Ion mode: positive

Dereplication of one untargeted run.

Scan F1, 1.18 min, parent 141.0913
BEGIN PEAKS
55.0183 <75> "C3H3O+"
56.9427 <52>
72.9374 <137>
90.9477 <76>
95.0855 <27>
97.0648 <1000> "C6H9O+"
98.0682 <73>
113.9638 <413>
131.9745 <79>
141.0913 <44> "C8H13O2+ precursor"
END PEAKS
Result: The ion is C8H13O2+. Confidence 1.00.
Possible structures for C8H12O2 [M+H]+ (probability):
  23% ethenyl hex-2-enoate, C=COC(=O)C=CCCC
  7% 6-ethenoxyhex-1-en-3-one, C=COCCCC(=O)C=C
  5% CCCC=CC(=O)CC=O (in silico)
  4% 5-oxooct-6-enal, CC=CC(=O)CCCC=O
  4% ethenyl 4-methylpent-2-enoate, C=COC(=O)C=CC(C)C
  57% something else

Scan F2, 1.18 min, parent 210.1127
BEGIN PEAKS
62.0604 <1000> "C2H8NO+"
87.0442 <60> "C4H7O2+"
105.0336 <38>
107.0492 <783> "C7H7O+"
108.0526 <67>
149.0599 <97> "C9H9O2+"
192.1021 <48> "C11H14NO2+"
193.0863 <50> "C11H13O3+"
197.0561 <98>
210.1127 <150> "C11H16NO3+ precursor"
END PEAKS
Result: Ion C11H16NO3+, likely [M+H]+ of C11H15NO3; structure open. Confidence 0.97.
Possible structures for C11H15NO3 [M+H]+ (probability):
  28% N-(2-hydroxyethyl)-3-(4-hydroxyphenyl)propanamide, O=C(CCc1ccc(O)cc1)NCCO
  11% NCCOC(=O)CCc1ccc(O)cc1 (in silico)
  61% something else

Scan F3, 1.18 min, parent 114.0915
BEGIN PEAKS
69.0702 <711> "C5H9+"
70.0654 <40> "C4H8N+"
72.9374 <363>
73.0650 <97> "C4H9O+"
79.0544 <55> "C6H7+"
90.9477 <109>
91.0574 <56>
96.0808 <47> "C6H10N+"
97.0649 <53> "C6H9O+"
114.0915 <1000> "C6H12NO+ precursor"
END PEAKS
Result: The ion is C6H12NO+. Confidence 1.00.

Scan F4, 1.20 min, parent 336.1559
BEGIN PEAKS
72.0812 <137> "C4H10N+"
120.0809 <156> "C8H10N+"
188.0714 <109> "C11H10NO2+"
246.1238 <175> "C13H16N3O2+"
258.1236 <363> "C14H16N3O2+"
276.1344 <1000> "C14H18N3O3+"
277.1380 <189>
300.1339 <190> "C16H18N3O3+"
318.1459 <252> "C16H20N3O4+"
336.1570 <125> "C16H22N3O5+ precursor"
END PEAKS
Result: Formula only (level 4): C16H21N3O5, [M+H]+.

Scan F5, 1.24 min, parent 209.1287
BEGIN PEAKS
62.0605 <483> "C2H8NO+"
87.0441 <32> "C4H7O2+"
101.0599 <24> "C5H9O2+"
107.0492 <333> "C7H7O+"
109.0761 <62> "C6H9N2+"
147.0919 <100> "C9H11N2+"
149.0600 <32> "C9H9O2+"
191.1184 <33> "C11H15N2O+"
193.0867 <23>
209.1287 <1000> "C11H17N2O2+ precursor"
END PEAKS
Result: The ion is C11H17N2O2+. Confidence 0.95.

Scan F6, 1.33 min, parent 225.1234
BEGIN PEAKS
84.0809 <159> "C5H10N+"
126.0552 <115> "C6H8NO2+"
130.0865 <87> "C6H12NO2+"
134.0967 <941> "C9H12N+"
135.1001 <92>
136.0762 <124> "C8H10NO+"
151.0869 <87> "C8H11N2O+"
161.1074 <1000> "C10H13N2+"
197.1290 <239> "C10H17N2O2+"
225.1234 <348> "C11H17N2O3+ precursor"
END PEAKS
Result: Ion C11H17N2O3+, likely [M+H]+ of C11H16N2O3; structure open. Confidence 0.70.

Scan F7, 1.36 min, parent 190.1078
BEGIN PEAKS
81.0701 <141> "C6H9+"
109.0650 <173> "C7H9O+"
111.0442 <86> "C6H7O2+"
127.0756 <166> "C7H11O2+"
137.0601 <1000> "C8H9O2+"
138.0634 <99>
155.0704 <461> "C8H11O3+"
171.0968 <83>
173.0811 <828> "C8H13O4+"
174.0844 <73>
END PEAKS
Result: Ion C8H16NO4+, likely [M+NH4]+ of C8H12O4; structure open. Confidence 0.96.

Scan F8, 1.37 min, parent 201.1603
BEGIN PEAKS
86.0965 <858> "C5H12N+"
128.1073 <694> "C7H14NO+"
131.9745 <144>
142.1229 <286> "C8H16NO+"
145.1338 <1000> "C7H17N2O+"
146.1369 <94>
155.0703 <75>
159.1493 <273> "C8H19N2O+"
183.0655 <70>
201.1602 <273> "C10H21N2O2+ precursor"
END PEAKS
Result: C10H20N2O2, [M+H]+: CCC(=O)NCCCCCNC(C)=O or an isomer (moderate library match).

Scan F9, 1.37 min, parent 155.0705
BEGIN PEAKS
67.0546 <651> "C5H7+"
72.9374 <397>
81.0701 <1000> "C6H9+"
95.0492 <643> "C6H7O+"
97.0649 <692> "C6H9O+"
109.0650 <646> "C7H9O+"
111.0442 <908> "C6H7O2+"
113.9639 <905>
137.0602 <340> "C8H9O2+"
155.0705 <386> "C8H11O3+ precursor"
END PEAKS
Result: The ion is C8H11O3+. Confidence 1.00.

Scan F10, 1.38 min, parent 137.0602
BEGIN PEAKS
67.0546 <178> "C5H7+"
79.0545 <198> "C6H7+"
81.0701 <915> "C6H9+"
91.0543 <521> "C7H7+"
93.0701 <145> "C7H9+"
109.0650 <1000> "C7H9O+"
110.0683 <152>
119.0495 <247> "C8H7O+"
128.9510 <179>
137.0601 <514> "C8H9O2+ precursor"
END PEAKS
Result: The ion is C8H9O2+. Confidence 1.00.

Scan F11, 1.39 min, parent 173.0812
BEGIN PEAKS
81.0700 <450> "C6H9+"
97.0649 <138> "C6H9O+"
109.0649 <742> "C7H9O+"
111.0442 <288> "C6H7O2+"
127.0756 <316> "C7H11O2+"
137.0601 <1000> "C8H9O2+"
138.0633 <100>
155.0705 <202> "C8H11O3+"
156.1019 <161>
156.1383 <150>
END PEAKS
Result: The ion is C8H13O4+. Confidence 1.00.

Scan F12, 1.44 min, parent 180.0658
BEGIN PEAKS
85.0286 <121> "C4H5O2+"
106.0653 <160> "C7H8N+"
108.0445 <1000> "C6H6NO+"
111.9685 <384>
120.0810 <263>
127.0392 <90> "C6H7O3+"
134.0603 <398> "C8H8NO+"
139.9636 <86>
152.0708 <482> "C8H10NO2+"
180.0659 <86> "C9H10NO3+ precursor"
END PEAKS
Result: The ion is C9H10NO3+. Confidence 0.98.
Possible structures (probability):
  9% 2-[2-formyl-5-(hydroxymethyl)pyrrol-1-yl]propanoic acid, CC(C(=O)O)n1c(C=O)ccc1CO as [M+H-H2O]+ (in silico)
  8% CC1C(=O)OCc2ccc(C=O)n21 as [M+H]+
  83% something else

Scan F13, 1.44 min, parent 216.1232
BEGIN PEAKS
72.0810 <393>
95.0492 <248> "C6H7O+"
99.0442 <607> "C5H7O2+"
101.0598 <224> "C5H9O2+"
111.0806 <238> "C7H11O+"
121.0650 <218> "C8H9O+"
135.0810 <344> "C9H11O+"
139.0757 <320> "C8H11O2+"
153.0911 <264> "C9H13O2+"
181.0862 <1000> "C10H13O3+"
END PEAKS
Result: The ion is C10H18NO4+. Confidence 1.00.

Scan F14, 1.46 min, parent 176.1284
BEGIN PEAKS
81.0700 <118> "C6H9+"
95.0855 <149> "C7H11+"
97.0649 <173> "C6H9O+"
106.9921 <111>
123.0807 <240> "C8H11O+"
125.0028 <145>
128.9510 <187>
135.9457 <88>
141.0913 <1000> "C8H13O2+"
142.0946 <102>
END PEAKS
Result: Ion C8H18NO3+, likely [M+NH4]+ of C8H14O3; structure open. Confidence 0.93.
Possible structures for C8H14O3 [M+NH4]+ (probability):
  5% 5-ethyl-5-[(1R)-1-hydroxyethyl]oxolan-2-one, CCC1(C(C)O)CCC(=O)O1
  5% 4-ethyl-5-oxohexanoic acid, CCC(CCC(=O)O)C(C)=O
  4% 6-(1-hydroxyethyl)-5-methyloxan-2-one, CC(O)C1OC(=O)CCC1C
  86% something else

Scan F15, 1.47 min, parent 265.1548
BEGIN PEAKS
69.0703 <29>
72.0810 <34> "C4H10N+"
96.0444 <125>
113.9638 <27>
120.0809 <1000> "C8H10N+"
121.0844 <84>
122.0714 <86>
205.0690 <28>
219.1497 <57> "C13H19N2O+"
265.1544 <252> "C14H21N2O3+ precursor"
END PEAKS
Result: Formula C14H20N2O3, ion [M+H]+. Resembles Phenylalanylvaline (CC(C)C(NC(=O)C(N)Cc1ccccc1)C(=O)O) but not peak for peak; possibly an isomer. (Carboxylic acids and derivatives)

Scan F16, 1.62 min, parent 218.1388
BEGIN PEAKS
99.0441 <289> "C5H7O2+"
123.0807 <61> "C8H11O+"
125.0600 <39>
127.0757 <64> "C7H11O2+"
137.0964 <74> "C9H13O+"
141.0913 <45> "C8H13O2+"
155.1068 <130> "C9H15O2+"
165.0912 <260> "C10H13O2+"
183.1020 <1000> "C10H15O3+"
184.1053 <115>
END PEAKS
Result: Ion C10H20NO4+, likely [M+NH4]+ of C10H16O4; structure open. Confidence 0.99.
Possible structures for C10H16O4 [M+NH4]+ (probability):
  18% 6,9-dioxo-decanoic acid, CC(=O)CCC(=O)CCCCC(=O)O
  82% something else

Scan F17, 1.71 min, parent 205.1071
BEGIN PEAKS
79.0546 <106> "C6H7+"
81.0701 <174> "C6H9+"
95.0856 <168> "C7H11+"
123.0807 <1000> "C8H11O+"
141.0914 <176> "C8H13O2+"
146.0605 <111>
151.0756 <538> "C9H11O2+"
152.0791 <130>
169.0861 <410> "C9H13O3+"
187.0968 <238> "C9H15O4+"
END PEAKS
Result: Ion C9H17O5+, likely [M+H]+ of C9H16O5; structure open. Confidence 0.95.

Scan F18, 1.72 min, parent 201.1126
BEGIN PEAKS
95.0856 <135> "C7H11+"
99.0441 <1000> "C5H7O2+"
123.0806 <174> "C8H11O+"
125.0600 <152> "C7H9O2+"
127.0756 <221> "C7H11O2+"
137.0965 <254> "C9H13O+"
141.0913 <147> "C8H13O2+"
155.1068 <263> "C9H15O2+"
165.0912 <287> "C10H13O2+"
183.1019 <541> "C10H15O3+"
END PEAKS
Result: The ion is C10H17O4+. Confidence 1.00.

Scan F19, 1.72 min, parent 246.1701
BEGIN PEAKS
60.0812 <58> "C3H10N+"
69.0702 <53> "C5H9+"
86.0965 <1000> "C5H12N+"
87.0999 <150>
132.1023 <25>
146.0603 <48>
156.0808 <52>
165.0911 <36>
183.1019 <80> "C10H15O3+"
188.0710 <120>
END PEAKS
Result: The ion is C12H24NO4+. Likely class: Carboxylic acids and derivatives. Confidence 0.99.

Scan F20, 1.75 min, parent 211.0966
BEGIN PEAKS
96.0444 <238>
105.0336 <501> "C7H5O+"
149.0599 <730> "C9H9O2+"
150.0632 <119>
166.0867 <113>
167.0704 <1000> "C9H11O3+"
168.0736 <212>
187.9172 <116>
193.1338 <254>
193.9306 <175>
END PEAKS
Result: Ion C11H15O4+, likely [M+H]+ of C11H14O4; structure open. Confidence 0.91.
Possible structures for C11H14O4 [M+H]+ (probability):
  15% 2-(2-Hydroxyethoxy)ethyl benzoate, O=C(OCCOCCO)c1ccccc1
  85% something else
